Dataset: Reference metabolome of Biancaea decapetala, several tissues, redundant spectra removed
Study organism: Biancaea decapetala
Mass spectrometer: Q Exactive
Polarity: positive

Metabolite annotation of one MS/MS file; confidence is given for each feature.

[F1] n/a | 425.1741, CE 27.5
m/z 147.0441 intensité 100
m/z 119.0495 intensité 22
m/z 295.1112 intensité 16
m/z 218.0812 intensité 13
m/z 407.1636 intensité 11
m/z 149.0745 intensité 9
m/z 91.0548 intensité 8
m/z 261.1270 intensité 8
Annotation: Likely formula C20H28N2O6S ([M+H]+, ion C20H29N2O6S+).
Possible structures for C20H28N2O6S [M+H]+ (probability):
CC(C)(CO)C(O)C(=O)NCCC(=O)NCCSC(=O)C=Cc1ccc(O)cc1 (in silico) 17%
something else 83%
Annotated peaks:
91.0548 = C7H7+
119.0495 = C8H7O+
147.0441 = C9H7O2+
149.0745 = C5H13N2OS+
218.0812 = C12H12NO3+
295.1112 = C14H19N2O3S+
407.1636 = C20H27N2O5S+

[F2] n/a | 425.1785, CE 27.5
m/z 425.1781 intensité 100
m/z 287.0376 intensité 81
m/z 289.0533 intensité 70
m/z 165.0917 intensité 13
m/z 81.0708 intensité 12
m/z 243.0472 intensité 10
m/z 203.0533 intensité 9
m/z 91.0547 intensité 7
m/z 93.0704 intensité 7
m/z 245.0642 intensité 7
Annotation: Likely formula C19H30O9 ([M+Na]+, ion C19H30NaO9+).
Possible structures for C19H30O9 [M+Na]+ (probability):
C=CC(C)(CCC=C(C)C)OC1OC(COC(=O)CC(=O)O)C(O)C(O)C1O 49%
CC(C)=CCCC(C)=CCOC1OC(COC(=O)CC(=O)O)C(O)C(O)C1O 18%
something else 33%
Annotated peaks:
81.0708 = C6H9+
91.0547 = C7H7+
93.0704 = C7H9+
165.0917 = C10H13O2+
203.0533 = C6H12NaO6+
243.0472 = C8H12NaO7+
245.0642 = C8H14NaO7+
287.0376 = C9H12NaO9+
289.0533 = C9H14NaO9+
425.1781 = C19H30NaO9+ precursor

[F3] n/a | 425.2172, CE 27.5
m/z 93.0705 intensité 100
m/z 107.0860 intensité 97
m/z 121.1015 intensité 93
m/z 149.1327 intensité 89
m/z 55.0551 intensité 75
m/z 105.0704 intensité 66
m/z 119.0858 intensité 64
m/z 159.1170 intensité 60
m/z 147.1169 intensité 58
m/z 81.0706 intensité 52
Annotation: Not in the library, but it fragments like a known compound (COC1OC(O)C2(CCC3(O2)C(C)CC2OC(=O)C4(C)CCCC3(C)C24)C1O) offset by +27.9949 = +CO. Ion C22H33O8+, neutral C22H32O8. The scaffold is a hypothesis.
Annotated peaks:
55.0551 = C4H7+
81.0706 = C6H9+
93.0705 = C7H9+
105.0704 = C8H9+
107.0860 = C8H11+
119.0858 = C9H11+
121.1015 = C9H13+
147.1169 = C11H15+
149.1327 = C11H17+
159.1170 = C12H15+

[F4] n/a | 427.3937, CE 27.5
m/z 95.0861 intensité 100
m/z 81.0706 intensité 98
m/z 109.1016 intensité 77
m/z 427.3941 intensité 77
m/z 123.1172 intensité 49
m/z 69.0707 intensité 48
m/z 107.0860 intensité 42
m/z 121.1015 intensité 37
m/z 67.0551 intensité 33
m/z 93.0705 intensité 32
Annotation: Likely formula C30H50O ([M+H]+, ion C30H51O+).
Possible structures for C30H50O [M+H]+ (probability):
Friedelin, CC1C(=O)CCC2C1(C)CCC1C2(C)CCC2(C)C3CC(C)(C)CCC3(C)CCC12C 48%
Germanicol, CC1(C)C=C2C3CCC4C5(C)CCC(O)C(C)(C)C5CCC4(C)C3(C)CCC2(C)CC1 8%
CC1C(=O)CCC2C1(C)CCC1(C)C3(C)CCC4(C)CCC(C)(C)CC4C3CCC21C 5%
CC1CC(C)(C)CC2C1CCC1(C)C3CCC4(C)C(C)C(=O)CCC4C3(C)CCC21C 3%
something else 36%
Annotated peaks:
67.0551 = C5H7+
69.0707 = C5H9+
81.0706 = C6H9+
93.0705 = C7H9+
95.0861 = C7H11+
107.0860 = C8H11+
109.1016 = C8H13+
121.1015 = C9H13+
123.1172 = C9H15+
427.3941 = C30H51O+ precursor

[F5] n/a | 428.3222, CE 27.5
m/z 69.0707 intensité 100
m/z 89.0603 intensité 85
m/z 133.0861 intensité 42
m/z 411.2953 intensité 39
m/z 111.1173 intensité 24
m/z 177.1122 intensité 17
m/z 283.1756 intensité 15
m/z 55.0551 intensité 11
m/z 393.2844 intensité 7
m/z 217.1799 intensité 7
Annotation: Likely formula C20H42O8 ([M+NH4]+, ion C20H46NO8+).
Possible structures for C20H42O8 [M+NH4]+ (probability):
CCCCCCC(O)COCCOCCOCCOCCOCCOCCO 35%
OCCCCCCCCOCCOCCOCCOCCOCCOCCO 10%
something else 55%
Annotated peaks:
55.0551 = C4H7+
69.0707 = C5H9+
89.0603 = C4H9O2+
111.1173 = C8H15+
133.0861 = C6H13O3+
177.1122 = C8H17O4+
217.1799 = C12H25O3+
283.1756 = C12H27O7+
393.2844 = C20H41O7+
411.2953 = C20H43O8+

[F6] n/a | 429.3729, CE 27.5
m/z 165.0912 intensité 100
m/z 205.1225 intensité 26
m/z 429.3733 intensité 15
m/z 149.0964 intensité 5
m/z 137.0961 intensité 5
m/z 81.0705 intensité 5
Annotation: Ion formula C29H49O2+; adduct and structure open.
Annotated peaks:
81.0705 = C6H9+
137.0961 = C9H13O+
149.0964 = C10H13O+
165.0912 = C10H13O2+
205.1225 = C13H17O2+
429.3733 = C29H49O2+ precursor

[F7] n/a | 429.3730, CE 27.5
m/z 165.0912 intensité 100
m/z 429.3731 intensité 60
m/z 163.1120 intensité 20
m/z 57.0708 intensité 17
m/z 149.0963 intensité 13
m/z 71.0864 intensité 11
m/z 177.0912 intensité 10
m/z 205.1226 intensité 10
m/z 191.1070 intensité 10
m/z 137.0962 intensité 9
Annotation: Ion formula C29H49O2+; adduct and structure open.
Annotated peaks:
57.0708 = C4H9+
71.0864 = C5H11+
137.0962 = C9H13O+
149.0963 = C10H13O+
163.1120 = C11H15O+
165.0912 = C10H13O2+
177.0912 = C11H13O2+
191.1070 = C12H15O2+
205.1226 = C13H17O2+
429.3731 = C29H49O2+ precursor

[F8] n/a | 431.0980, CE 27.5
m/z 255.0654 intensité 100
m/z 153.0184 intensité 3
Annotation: Ion formula C21H19O10+; adduct and structure open.
Annotated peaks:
255.0654 = C15H11O4+
